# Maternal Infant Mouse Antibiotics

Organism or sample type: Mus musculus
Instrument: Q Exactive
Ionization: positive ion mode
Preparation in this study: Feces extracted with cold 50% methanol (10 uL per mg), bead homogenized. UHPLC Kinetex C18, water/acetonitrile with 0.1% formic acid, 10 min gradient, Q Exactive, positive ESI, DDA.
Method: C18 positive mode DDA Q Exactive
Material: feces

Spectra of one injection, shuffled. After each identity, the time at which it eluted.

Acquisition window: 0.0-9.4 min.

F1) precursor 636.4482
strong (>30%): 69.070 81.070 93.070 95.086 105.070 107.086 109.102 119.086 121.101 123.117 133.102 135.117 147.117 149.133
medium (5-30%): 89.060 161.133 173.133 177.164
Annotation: Likely formula C36H58O8 ([M+NH4]+, ion C36H62NO8+). Estimated probability 0.87. RT = 5.9 min.
Peaks: m/z 69.070 C5H9+; m/z 81.070 C6H9+; m/z 93.070 C7H9+; m/z 95.086 C7H11+; m/z 105.070 C8H9+; m/z 107.086 C8H11+; m/z 109.102 C8H13+; m/z 119.086 C9H11+; m/z 121.101 C9H13+; m/z 123.117 C9H15+; m/z 133.102 C10H13+; m/z 135.117 C10H15+; m/z 147.117 C11H15+; m/z 149.133 C11H17+; m/z 161.133 C12H17+; m/z 173.133 C13H17+; m/z 177.164 C13H21+

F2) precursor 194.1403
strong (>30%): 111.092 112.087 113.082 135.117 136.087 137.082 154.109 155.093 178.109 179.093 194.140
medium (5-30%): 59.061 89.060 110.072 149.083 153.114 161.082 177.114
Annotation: Best ion formula, uncertain: C9H16N5+. Estimated probability 0.57. RT = 7.5 min.
Peaks: m/z 59.061 C2H7N2+; m/z 110.072 C5H8N3+ loss of C4H8N2; m/z 111.092 C6H11N2+ loss of C3H5N3; m/z 112.087 C5H10N3+ loss of C4H6N2; m/z 113.082 C4H9N4+ loss of C5H7N; m/z 136.087 C7H10N3+ loss of C2H6N2; m/z 137.082 C6H9N4+ loss of C3H7N; m/z 149.083 C7H9N4+ loss of C2H7N; m/z 153.114 C7H13N4+ loss of C2H3N; m/z 154.109 C6H12N5+ loss of C3H4; m/z 178.109 C8H12N5+ loss of CH4; m/z 194.140 precursor

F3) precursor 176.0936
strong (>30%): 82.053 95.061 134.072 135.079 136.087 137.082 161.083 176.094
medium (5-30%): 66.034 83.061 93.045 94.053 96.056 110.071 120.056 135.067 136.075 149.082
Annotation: The ion is C8H10N5+. Estimated probability 0.99. RT = 7.6 min.
Peaks: m/z 66.034 C4H4N+; m/z 83.061 C4H7N2+ loss of C4H3N3; m/z 93.045 C5H5N2+ loss of C3H5N3; m/z 94.053 C5H6N2+•; m/z 95.061 C5H7N2+ loss of C3H3N3; m/z 96.056 C4H6N3+ loss of C4H4N2; m/z 110.071 C5H8N3+ loss of C3H2N2; m/z 120.056 C6H6N3+ loss of C2H4N2; m/z 134.072 C7H8N3+ loss of CH2N2; m/z 135.067 C6H7N4+ loss of C2H3N; m/z 135.079 C7H9N3+•; m/z 136.087 C7H10N3+ loss of CN2; m/z 137.082 C6H9N4+ loss of C2HN; m/z 149.082 C7H9N4+ loss of HCN; m/z 176.094 precursor

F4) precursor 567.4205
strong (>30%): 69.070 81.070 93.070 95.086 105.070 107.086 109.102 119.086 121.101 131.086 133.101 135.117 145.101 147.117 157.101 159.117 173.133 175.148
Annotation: The ion is C40H55O2+. Estimated probability 1.00. RT = 7.5 min.
Peaks: m/z 69.070 C5H9+; m/z 81.070 C6H9+; m/z 93.070 C7H9+; m/z 95.086 C7H11+; m/z 105.070 C8H9+; m/z 107.086 C8H11+; m/z 109.102 C8H13+; m/z 119.086 C9H11+; m/z 121.101 C9H13+; m/z 131.086 C10H11+; m/z 133.101 C10H13+; m/z 135.117 C10H15+; m/z 145.101 C11H13+; m/z 147.117 C11H15+; m/z 157.101 C12H13+; m/z 159.117 C12H15+; m/z 173.133 C13H17+; m/z 175.148 C13H19+

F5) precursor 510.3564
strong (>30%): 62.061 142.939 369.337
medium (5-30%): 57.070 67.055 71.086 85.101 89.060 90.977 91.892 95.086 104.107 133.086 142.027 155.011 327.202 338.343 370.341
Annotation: lysophosphatidylethanolamine; LPE 20:0; C25H52NO7P; [M+H]+. RT = 6.1 min.
Peaks: m/z 57.070 C4H9+; m/z 62.061 C2H8NO+; m/z 67.055 C5H7+; m/z 71.086 C5H11+; m/z 85.101 C6H13+; m/z 95.086 C7H11+; m/z 142.027 C2H9NO4P+; m/z 155.011 C3H8O5P+; m/z 338.343 C22H44NO+; m/z 369.337 C23H45O3+

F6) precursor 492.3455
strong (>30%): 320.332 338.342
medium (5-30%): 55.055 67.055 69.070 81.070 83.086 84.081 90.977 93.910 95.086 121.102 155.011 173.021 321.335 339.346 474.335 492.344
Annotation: Lipid LPE O-20:2 (C25H50NO6P, [M+H]+); chains and positions are not fixed. Estimated probability 0.90. RT = 5.8 min.
Peaks: m/z 55.055 C4H7+; m/z 67.055 C5H7+; m/z 69.070 C5H9+; m/z 81.070 C6H9+; m/z 83.086 C6H11+; m/z 84.081 C5H10N+; m/z 95.086 C7H11+; m/z 121.102 C9H13+; m/z 155.011 C3H8O5P+; m/z 173.021 C3H10O6P+; m/z 320.332 C22H42N+; m/z 338.342 C22H44NO+; m/z 474.335 C25H49NO5P+ loss of H2O; m/z 492.344 precursor

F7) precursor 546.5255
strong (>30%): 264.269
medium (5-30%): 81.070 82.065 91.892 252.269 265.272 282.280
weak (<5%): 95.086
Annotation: Head-group and chain ions give ceramide: Cer 18:1;O2/18:1, C36H69NO3, [M+H-H2O]+. Double-bond positions are not determined. RT = 6.7 min.
Peaks: m/z 81.070 C6H9+; m/z 82.065 C5H8N+; m/z 252.269 C17H34N+; m/z 264.269 C18H34N+; m/z 282.280 C18H36NO+

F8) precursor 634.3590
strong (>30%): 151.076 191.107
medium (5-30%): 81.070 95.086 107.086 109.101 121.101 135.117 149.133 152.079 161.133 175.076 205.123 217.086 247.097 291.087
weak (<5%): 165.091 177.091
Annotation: Likely formula C34H48O10 ([M+NH4]+, ion C34H52NO10+). Estimated probability 0.98. RT = 5.1 min.
Peaks: m/z 81.070 C6H9+; m/z 95.086 C7H11+; m/z 107.086 C8H11+; m/z 109.101 C8H13+; m/z 121.101 C9H13+; m/z 135.117 C10H15+; m/z 149.133 C11H17+; m/z 151.076 C9H11O2+; m/z 161.133 C12H17+; m/z 165.091 C10H13O2+; m/z 175.076 C11H11O2+; m/z 177.091 C11H13O2+; m/z 191.107 C12H15O2+; m/z 205.123 C13H17O2+; m/z 217.086 C13H13O3+; m/z 247.097 C14H15O4+; m/z 291.087 C15H15O6+

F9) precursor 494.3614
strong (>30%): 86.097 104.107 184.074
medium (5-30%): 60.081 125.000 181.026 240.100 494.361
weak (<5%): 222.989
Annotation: Lipid LPC O-17:1 (C25H52NO6P, [M+H]+); chains and positions are not fixed. Estimated probability 0.97. RT = 5.5 min.
Peaks: m/z 60.081 C3H10N+; m/z 86.097 C5H12N+; m/z 104.107 C5H14NO+; m/z 125.000 C2H6O4P+; m/z 181.026 C5H10O5P+; m/z 184.074 C5H15NO4P+; m/z 240.100 C8H19NO5P+; m/z 494.361 precursor

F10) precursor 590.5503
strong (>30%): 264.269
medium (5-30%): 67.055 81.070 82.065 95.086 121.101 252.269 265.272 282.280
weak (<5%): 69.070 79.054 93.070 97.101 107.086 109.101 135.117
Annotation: Cer 18:1;O2/20:2, C38H71NO3, [M+H]+; ceramide by its class-specific fragments. RT = 7.6 min.
Peaks: m/z 67.055 C5H7+; m/z 81.070 C6H9+; m/z 82.065 C5H8N+; m/z 93.070 C7H9+; m/z 95.086 C7H11+; m/z 109.101 C8H13+; m/z 121.101 C9H13+; m/z 135.117 C10H15+; m/z 252.269 C17H34N+; m/z 264.269 C18H34N+; m/z 282.280 C18H36NO+

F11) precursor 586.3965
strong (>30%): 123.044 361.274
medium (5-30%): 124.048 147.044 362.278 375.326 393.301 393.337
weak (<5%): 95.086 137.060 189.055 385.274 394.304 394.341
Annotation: Likely formula C31H52O9 ([M+NH4]+, ion C31H56NO9+). Estimated probability 0.91. RT = 5.5 min.
Peaks: m/z 123.044 C7H7O2+; m/z 147.044 C9H7O2+; m/z 361.274 C23H37O3+; m/z 375.326 C25H43O2+; m/z 393.301 C24H41O4+; m/z 393.337 C25H45O3+

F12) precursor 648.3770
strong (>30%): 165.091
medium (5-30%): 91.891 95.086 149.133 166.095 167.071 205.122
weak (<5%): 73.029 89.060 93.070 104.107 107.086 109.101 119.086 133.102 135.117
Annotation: Likely formula C35H50O10 ([M+NH4]+, ion C35H54NO10+). Estimated probability 0.91. RT = 5.2 min.
Peaks: m/z 73.029 C3H5O2+; m/z 95.086 C7H11+; m/z 109.101 C8H13+; m/z 149.133 C11H17+; m/z 165.091 C10H13O2+; m/z 167.071 C9H11O3+; m/z 205.122 C13H17O2+

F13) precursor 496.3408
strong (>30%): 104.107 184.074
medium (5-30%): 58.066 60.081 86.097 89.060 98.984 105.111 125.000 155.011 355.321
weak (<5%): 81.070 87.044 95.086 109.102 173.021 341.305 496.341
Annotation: The ion is C24H51NO7P+. Likely class: Glycerophospholipids. Estimated probability 1.00. RT = 5.7 min.
Peaks: m/z 58.066 C3H8N+; m/z 60.081 C3H10N+; m/z 81.070 C6H9+; m/z 86.097 C5H12N+; m/z 98.984 H4O4P+; m/z 104.107 C5H14NO+; m/z 109.102 C8H13+; m/z 125.000 C2H6O4P+; m/z 155.011 C3H8O5P+; m/z 184.074 C5H15NO4P+; m/z 355.321 C22H43O3+; m/z 496.341 precursor

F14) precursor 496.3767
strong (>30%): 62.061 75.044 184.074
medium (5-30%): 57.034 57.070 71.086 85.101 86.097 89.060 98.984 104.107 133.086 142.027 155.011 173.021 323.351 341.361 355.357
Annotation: The ion is C25H55NO6P+. Estimated probability 1.00. RT = 6.3 min.
Peaks: m/z 57.034 C3H5O+; m/z 57.070 C4H9+; m/z 62.061 C2H8NO+; m/z 71.086 C5H11+; m/z 75.044 C3H7O2+; m/z 85.101 C6H13+; m/z 86.097 C5H12N+; m/z 98.984 H4O4P+; m/z 104.107 C5H14NO+; m/z 142.027 C2H9NO4P+; m/z 155.011 C3H8O5P+; m/z 173.021 C3H10O6P+; m/z 184.074 C5H15NO4P+; m/z 355.357 C23H47O2+

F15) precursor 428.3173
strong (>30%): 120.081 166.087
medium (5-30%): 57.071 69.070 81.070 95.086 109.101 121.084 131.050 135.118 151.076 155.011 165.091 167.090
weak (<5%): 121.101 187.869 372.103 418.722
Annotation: Likely formula C27H41NO3 ([M+H]+, ion C27H42NO3+). Likely class: Carboxylic acids and derivatives. Estimated probability 0.92. RT = 6.5 min.
Peaks: m/z 57.071 C4H9+; m/z 69.070 C5H9+; m/z 81.070 C6H9+; m/z 95.086 C7H11+; m/z 109.101 C8H13+; m/z 120.081 C8H10N+; m/z 121.101 C9H13+; m/z 131.050 C9H7O+; m/z 135.118 C10H15+; m/z 151.076 C9H11O2+; m/z 165.091 C10H13O2+; m/z 166.087 C9H12NO2+

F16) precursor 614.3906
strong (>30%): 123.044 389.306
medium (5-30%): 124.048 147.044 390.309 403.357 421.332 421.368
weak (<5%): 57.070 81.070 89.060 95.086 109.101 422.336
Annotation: Likely formula C32H52O10 ([M+NH4]+, ion C32H56NO10+). Estimated probability 0.96. RT = 5.9 min.
Peaks: m/z 95.086 C7H11+; m/z 123.044 C7H7O2+; m/z 147.044 C9H7O2+; m/z 389.306 C25H41O3+; m/z 403.357 C27H47O2+; m/z 421.332 C26H45O4+; m/z 421.368 C27H49O3+

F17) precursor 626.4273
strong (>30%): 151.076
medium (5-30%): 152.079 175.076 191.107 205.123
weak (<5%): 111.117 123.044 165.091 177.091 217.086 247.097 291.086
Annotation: Likely formula C34H56O9 ([M+NH4]+, ion C34H60NO9+). Likely class: Prenol lipids. Estimated probability 0.97. RT = 5.7 min.
Peaks: m/z 111.117 C8H15+; m/z 151.076 C9H11O2+; m/z 165.091 C10H13O2+; m/z 175.076 C11H11O2+; m/z 191.107 C12H15O2+; m/z 205.123 C13H17O2+

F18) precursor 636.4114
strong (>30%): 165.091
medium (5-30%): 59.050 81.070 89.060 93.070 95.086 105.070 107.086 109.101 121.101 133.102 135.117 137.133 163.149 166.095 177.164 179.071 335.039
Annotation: Likely formula C35H54O9 ([M+NH4]+, ion C35H58NO9+). Likely class: Prenol lipids. Estimated probability 0.96. RT = 5.4 min.
Peaks: m/z 59.050 C3H7O+; m/z 81.070 C6H9+; m/z 93.070 C7H9+; m/z 95.086 C7H11+; m/z 105.070 C8H9+; m/z 107.086 C8H11+; m/z 109.101 C8H13+; m/z 121.101 C9H13+; m/z 133.102 C10H13+; m/z 135.117 C10H15+; m/z 137.133 C10H17+; m/z 163.149 C12H19+; m/z 165.091 C10H13O2+; m/z 177.164 C13H21+; m/z 179.071 C10H11O3+

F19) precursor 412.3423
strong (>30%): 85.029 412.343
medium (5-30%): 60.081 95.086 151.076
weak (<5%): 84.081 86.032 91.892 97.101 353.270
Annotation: CAR 17:1, C24H45NO4, [M+H]+; acylcarnitine by its class-specific fragments. RT = 5.3 min.
Peaks: m/z 60.081 C3H10N+; m/z 85.029 C4H5O2+; m/z 95.086 C7H11+; m/z 151.076 C9H11O2+; m/z 412.343 precursor

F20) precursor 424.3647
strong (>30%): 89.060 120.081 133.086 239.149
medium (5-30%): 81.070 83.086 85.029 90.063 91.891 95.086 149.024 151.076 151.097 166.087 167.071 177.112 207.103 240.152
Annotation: The ion is C22H50NO6+. Likely class: Organooxygen compounds. Estimated probability 0.97. RT = 6.2 min.
Peaks: m/z 81.070 C6H9+; m/z 83.086 C6H11+; m/z 85.029 C4H5O2+; m/z 95.086 C7H11+; m/z 151.076 C9H11O2+; m/z 151.097 C6H15O4+; m/z 239.149 C10H23O6+

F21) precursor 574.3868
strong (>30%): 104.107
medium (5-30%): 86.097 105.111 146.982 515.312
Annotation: Likely formula C28H58NO7P ([M+Na]+, ion C28H58NNaO7P+). Likely class: Glycerophospholipids. Estimated probability 0.96. RT = 6.2 min.
Peaks: m/z 86.097 C5H12N+; m/z 104.107 C5H14NO+; m/z 146.982 C2H5NaO4P+; m/z 515.312 C25H49NaO7P+ loss of C3H9N

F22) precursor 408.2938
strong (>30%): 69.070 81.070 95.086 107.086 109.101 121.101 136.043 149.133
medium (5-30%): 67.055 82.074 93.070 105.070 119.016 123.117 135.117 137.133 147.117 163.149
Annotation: Likely formula C24H41NO2S ([M+H]+, ion C24H42NO2S+). Likely class: Prenol lipids. Estimated probability 0.97. RT = 5.4 min.
Possible structures for C24H41NO2S [M+H]+ (probability): COC(=O)C(N)CSCC=C(C)CCC=C(C)CCC=C(C)CCC=C(C)C: 0.37; COC(=O)C(CS)NCC=C(C)CCC=C(C)CCC=C(C)CCC=C(C)C: 0.04; COC(=O)C(N)CSC(C=C(C)CCC=C(C)C)CC=C(C)CCC=C(C)C: 0.03; something else: 0.56
Peaks: m/z 67.055 C5H7+; m/z 69.070 C5H9+; m/z 81.070 C6H9+; m/z 93.070 C7H9+; m/z 95.086 C7H11+; m/z 105.070 C8H9+; m/z 107.086 C8H11+; m/z 109.101 C8H13+; m/z 119.016 C4H7O2S+; m/z 121.101 C9H13+; m/z 123.117 C9H15+; m/z 135.117 C10H15+; m/z 136.043 C4H10NO2S+; m/z 137.133 C10H17+; m/z 147.117 C11H15+; m/z 149.133 C11H17+; m/z 163.149 C12H19+
